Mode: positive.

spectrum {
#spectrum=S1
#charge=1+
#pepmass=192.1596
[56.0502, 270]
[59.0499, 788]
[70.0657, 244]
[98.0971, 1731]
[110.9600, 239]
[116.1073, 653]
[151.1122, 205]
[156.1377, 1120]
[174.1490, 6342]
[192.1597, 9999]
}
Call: Putatively Triisopropanolamine (C9H21NO3, [M+H]+): CC(O)CN(CC(C)O)CC(C)O. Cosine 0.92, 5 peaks. Elutes at 3.3 min.
Assigned peaks: 59.0499: C3H7O+ | 98.0971: C6H12N+ loss of C3H10O3 | 116.1073: C6H14NO+ loss of C3H8O2 | 174.1490: C9H20NO2+ loss of H2O | 192.1597: C9H22NO3+ precursor

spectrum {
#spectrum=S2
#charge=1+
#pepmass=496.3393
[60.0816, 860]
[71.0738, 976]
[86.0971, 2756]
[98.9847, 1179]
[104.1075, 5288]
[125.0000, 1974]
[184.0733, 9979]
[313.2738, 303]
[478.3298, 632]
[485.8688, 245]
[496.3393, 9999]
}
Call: LPC 16:0, C24H50NO7P, [M+H]+; lysophosphatidylcholine by its class-specific fragments. The spectrum gives chain length, not branching or attachment site. Elutes at 2.8 min.
Assigned peaks: 60.0816: C3H10N+ | 86.0971: C5H12N+ | 98.9847: H4O4P+ | 104.1075: C5H14NO+ | 125.0000: C2H6O4P+ | 184.0733: C5H15NO4P+ | 478.3298: C24H49NO6P+ loss of H2O | 496.3393: C24H51NO7P+ precursor

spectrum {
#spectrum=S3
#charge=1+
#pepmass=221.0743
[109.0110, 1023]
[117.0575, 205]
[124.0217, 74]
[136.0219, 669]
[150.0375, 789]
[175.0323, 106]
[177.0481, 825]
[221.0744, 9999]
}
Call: [M+H]+, C11H12N2OS, c1ccc2sc(N3CCOCC3)nc2c1, 2-(4-Morpholinyl)benzothiazole [level 2] Isomers are not excluded. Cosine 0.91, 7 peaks. Elutes at 3.0 min.
Assigned peaks: 109.0110: C6H5S+ | 117.0575: C8H7N+• | 124.0217: C6H6NS+ loss of C5H7NO | 136.0219: C7H6NS+ (piece *c1nc2ccccc2s1) | 150.0375: C8H8NS+ loss of C3H5NO | 175.0323: C9H7N2S+ loss of C2H6O | 177.0481: C9H9N2S+ loss of C2H4O | 221.0744: C11H13N2OS+ precursor

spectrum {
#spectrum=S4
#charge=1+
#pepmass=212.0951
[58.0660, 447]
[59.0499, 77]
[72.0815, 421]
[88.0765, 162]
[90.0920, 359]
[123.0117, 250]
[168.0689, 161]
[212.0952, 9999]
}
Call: The ion is C7H18NO4S+. Likely class: Organic sulfonic acids and derivatives. Elutes at 2.8 min.
Assigned peaks: 58.0660: C3H8N+ | 59.0499: C3H7O+ | 72.0815: C4H10N+ | 88.0765: C4H10NO+ | 90.0920: C4H12NO+ | 123.0117: C3H7O3S+ loss of C4H11NO | 168.0689: C5H14NO3S+ loss of C2H4O | 212.0952: C7H18NO4S+ precursor

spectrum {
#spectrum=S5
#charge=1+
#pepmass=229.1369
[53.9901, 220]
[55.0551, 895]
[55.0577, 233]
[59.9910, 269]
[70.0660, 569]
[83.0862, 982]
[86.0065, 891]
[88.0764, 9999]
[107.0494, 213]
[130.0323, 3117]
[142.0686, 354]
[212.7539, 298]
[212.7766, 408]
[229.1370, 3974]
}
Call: The ion is C11H21N2OS+. Elutes at 2.9 min.
Assigned peaks: 55.0551: C4H7+ | 70.0660: C4H8N+ | 83.0862: C6H11+ | 86.0065: C3H4NS+ | 88.0764: C4H10NO+ | 130.0323: C5H8NOS+ loss of C6H13N | 229.1370: C11H21N2OS+ precursor

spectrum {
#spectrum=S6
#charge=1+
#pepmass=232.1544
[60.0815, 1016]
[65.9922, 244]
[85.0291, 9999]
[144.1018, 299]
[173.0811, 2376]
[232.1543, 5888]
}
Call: Level 3: CAR 4:0 | C11H21NO4 | [M+H]+. Elutes at 5.3 min.
Assigned peaks: 60.0815: C3H10N+ | 85.0291: C4H5O2+ | 173.0811: C8H13O4+ loss of C3H9N | 232.1543: C11H22NO4+ precursor

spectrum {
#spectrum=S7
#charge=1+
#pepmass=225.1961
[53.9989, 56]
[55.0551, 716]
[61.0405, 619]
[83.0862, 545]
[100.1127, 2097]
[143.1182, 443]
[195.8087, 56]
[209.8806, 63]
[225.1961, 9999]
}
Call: Neutral formula C13H24N2O ([M+H]+); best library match Dicyclohexylurea, SMILES O=C(NC1CCCCC1)NC1CCCCC1. Isomers are not excluded. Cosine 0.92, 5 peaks. Elutes at 2.8 min.
Assigned peaks: 55.0551: C4H7+ | 83.0862: C6H11+ (piece *C1CCCCC1) | 100.1127: C6H14N+ (piece *NC1CCCCC1) | 143.1182: C7H15N2O+ (piece *NC(=O)NC1CCCCC1) | 225.1961: C13H25N2O+ precursor

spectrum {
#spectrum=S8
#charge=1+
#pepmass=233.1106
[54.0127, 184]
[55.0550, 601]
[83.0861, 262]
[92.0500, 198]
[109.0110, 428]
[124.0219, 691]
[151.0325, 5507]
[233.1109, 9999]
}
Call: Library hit: N-Cyclohexyl-1,3-benzothiazol-2-amine; C13H16N2S; [M+H]+; c1ccc2sc(NC3CCCCC3)nc2c1. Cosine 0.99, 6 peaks. Elutes at 3.0 min.
Assigned peaks: 55.0550: C4H7+ | 83.0861: C6H11+ (piece *C1CCCCC1) | 92.0500: C6H6N+ | 109.0110: C6H5S+ | 124.0219: C6H6NS+ | 151.0325: C7H7N2S+ (piece *Nc1nc2ccccc2s1) | 233.1109: C13H17N2S+ precursor

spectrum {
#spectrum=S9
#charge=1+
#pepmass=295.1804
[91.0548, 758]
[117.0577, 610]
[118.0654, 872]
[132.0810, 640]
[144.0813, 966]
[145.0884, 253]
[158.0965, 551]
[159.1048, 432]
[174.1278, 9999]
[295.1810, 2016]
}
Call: C19H23N2O+; most likely C19H22N2O as [M+H]+. No structure assigned. Elutes at 2.9 min.
Assigned peaks: 91.0548: C7H7+ | 118.0654: C8H8N+ | 132.0810: C9H10N+ | 144.0813: C10H10N+ | 158.0965: C11H12N+ | 174.1278: C12H16N+ | 295.1810: C19H23N2O+ precursor

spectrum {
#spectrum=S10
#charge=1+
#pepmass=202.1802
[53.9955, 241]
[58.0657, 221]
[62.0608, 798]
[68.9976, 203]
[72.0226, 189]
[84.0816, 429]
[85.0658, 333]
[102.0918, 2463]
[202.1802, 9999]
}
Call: 4-Hydroxy-1-(2-hydroxyethyl)-2,2,6,6-tetramethylpiperidine, C11H23NO2, [M+H]+, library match (level 2). SMILES CC1(C)CC(O)CC(C)(C)N1CCO No standard was run, so an isomer is possible. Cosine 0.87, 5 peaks. Elutes at 4.6 min.
Assigned peaks: 58.0657: C3H8N+ | 62.0608: C2H8NO+ | 84.0816: C5H10N+ tetrahydropyridinium (piperidine type) | 85.0658: C5H9O+ | 102.0918: C5H12NO+ | 202.1802: C11H24NO2+ precursor

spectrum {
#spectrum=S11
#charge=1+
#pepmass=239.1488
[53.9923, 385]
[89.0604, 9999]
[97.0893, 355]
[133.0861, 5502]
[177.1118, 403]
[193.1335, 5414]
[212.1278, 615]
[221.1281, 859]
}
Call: No confident match or formula. Elutes at 3.2 min.

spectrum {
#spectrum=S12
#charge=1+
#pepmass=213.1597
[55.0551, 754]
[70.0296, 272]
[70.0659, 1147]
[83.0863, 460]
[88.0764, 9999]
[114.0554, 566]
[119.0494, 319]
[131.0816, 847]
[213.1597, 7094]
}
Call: The ion is C11H21N2O2+. Elutes at 2.9 min.
Assigned peaks: 55.0551: C4H7+ | 70.0659: C4H8N+ | 83.0863: C6H11+ | 88.0764: C4H10NO+ | 114.0554: C5H8NO2+ loss of C6H13N | 131.0816: C5H11N2O2+ loss of C6H10 | 213.1597: C11H21N2O2+ precursor

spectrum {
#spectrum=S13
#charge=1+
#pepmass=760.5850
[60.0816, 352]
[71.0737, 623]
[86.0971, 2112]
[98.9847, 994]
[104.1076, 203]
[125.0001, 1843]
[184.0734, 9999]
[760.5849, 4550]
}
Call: PC 34:1, C42H82NO8P, [M+H]+; phosphatidylcholine by its class-specific fragments. Elutes at 3.2 min.
Assigned peaks: 86.0971: C5H12N+ | 98.9847: H4O4P+ | 125.0001: C2H6O4P+ | 184.0734: C5H15NO4P+ | 760.5849: C42H83NO8P+ precursor

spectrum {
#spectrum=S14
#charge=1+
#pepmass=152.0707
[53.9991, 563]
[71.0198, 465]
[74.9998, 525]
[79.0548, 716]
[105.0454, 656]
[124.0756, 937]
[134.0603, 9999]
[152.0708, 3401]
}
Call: The ion is C8H10NO2+. Elutes at 5.1 min.
Assigned peaks: 79.0548: C6H7+ loss of C2H3NO2 | 124.0756: C7H10NO+ loss of CO | 134.0603: C8H8NO+ loss of H2O | 152.0708: C8H10NO2+ precursor

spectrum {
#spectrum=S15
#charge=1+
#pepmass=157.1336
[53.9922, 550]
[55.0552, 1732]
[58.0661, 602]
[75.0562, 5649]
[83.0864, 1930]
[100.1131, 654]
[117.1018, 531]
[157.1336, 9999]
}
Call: C8H17N2O+; most likely C8H16N2O as [M+H]+. No structure assigned. Elutes at 3.2 min.
Assigned peaks: 55.0552: C4H7+ | 58.0661: C3H8N+ loss of C5H9NO | 75.0562: C2H7N2O+ loss of C6H10 | 83.0864: C6H11+ loss of C2H6N2O | 100.1131: C6H14N+ loss of C2H3NO | 117.1018: C5H13N2O+ loss of C3H4 | 157.1336: C8H17N2O+ precursor
Chance of each structure for C8H16N2O [M+H]+: 0.36 1-cyclohexyl-3-methylurea, CNC(=O)NC1CCCCC1 | 0.64 not listed

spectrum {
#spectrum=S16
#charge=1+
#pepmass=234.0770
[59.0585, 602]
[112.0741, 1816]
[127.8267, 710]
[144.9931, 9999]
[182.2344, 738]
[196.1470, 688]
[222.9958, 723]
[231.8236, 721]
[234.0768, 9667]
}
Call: Unknown. Elutes at 5.2 min.

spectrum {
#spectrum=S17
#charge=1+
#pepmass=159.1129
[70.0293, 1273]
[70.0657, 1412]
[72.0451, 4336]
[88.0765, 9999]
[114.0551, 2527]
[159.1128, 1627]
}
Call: C7H15N2O2+; most likely C7H14N2O2 as [M+H]+. No structure assigned. Elutes at 3.3 min.
Assigned peaks: 70.0293: C3H4NO+ loss of C4H11NO | 70.0657: C4H8N+ loss of C3H7NO2 | 72.0451: C3H6NO+ loss of C4H9NO | 88.0765: C4H10NO+ loss of C3H5NO | 114.0551: C5H8NO2+ loss of C2H7N | 159.1128: C7H15N2O2+ precursor
Chance of each structure for C7H14N2O2 [M+H]+: 0.35 N-ethylmorpholine-4-carboxamide, CCNC(=O)N1CCOCC1 | 0.65 not listed

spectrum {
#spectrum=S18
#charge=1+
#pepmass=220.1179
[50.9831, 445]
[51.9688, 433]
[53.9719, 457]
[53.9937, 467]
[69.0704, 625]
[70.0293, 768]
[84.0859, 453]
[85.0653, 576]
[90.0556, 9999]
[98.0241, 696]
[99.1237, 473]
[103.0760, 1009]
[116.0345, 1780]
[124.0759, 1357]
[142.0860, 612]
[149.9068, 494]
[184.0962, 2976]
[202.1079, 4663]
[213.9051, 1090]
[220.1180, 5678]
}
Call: Putatively pantothenic acid (C9H17NO5, [M+H]+): OCC(C)(C)C(O)C(=O)NCCC(=O)O. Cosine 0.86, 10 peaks. Elutes at 5.8 min.
Assigned peaks: 69.0704: C5H9+ | 85.0653: C5H9O+ | 90.0556: C3H8NO2+ | 98.0241: C4H4NO2+ | 103.0760: C5H11O2+ (piece *C(O)C(C)(C)CO) | 116.0345: C4H6NO3+ (piece *C(=O)NCCC(=O)O) | 124.0759: C7H10NO+ loss of C2H8O4 | 142.0860: C7H12NO2+ loss of C2H6O3 | 202.1079: C9H16NO4+ loss of H2O | 220.1180: C9H18NO5+ precursor

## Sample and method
Species: Homo sapiens
Acquired on: Thermo Q Exactive HF hybrid Orbitrap
Study design: Pancreatic cancer cells were treated with the glutamine antagonist DON or vehicle to test how broad glutamine antagonism affects metabolism. Lipidomics of treated cells examined changes in membrane lipids.
Sample: treatment: DON (6-diazo-5-oxo-L-norleucine); material: cultured PDAC cells; chromatography: HILIC; WatersTM CSH-C18 (2.1 x100 mm, 1.7 μm)
Project: Targeting Pancreatic Cancer Metabolic Dependencies through Glutamine Antagonism (Lipidomics-human)
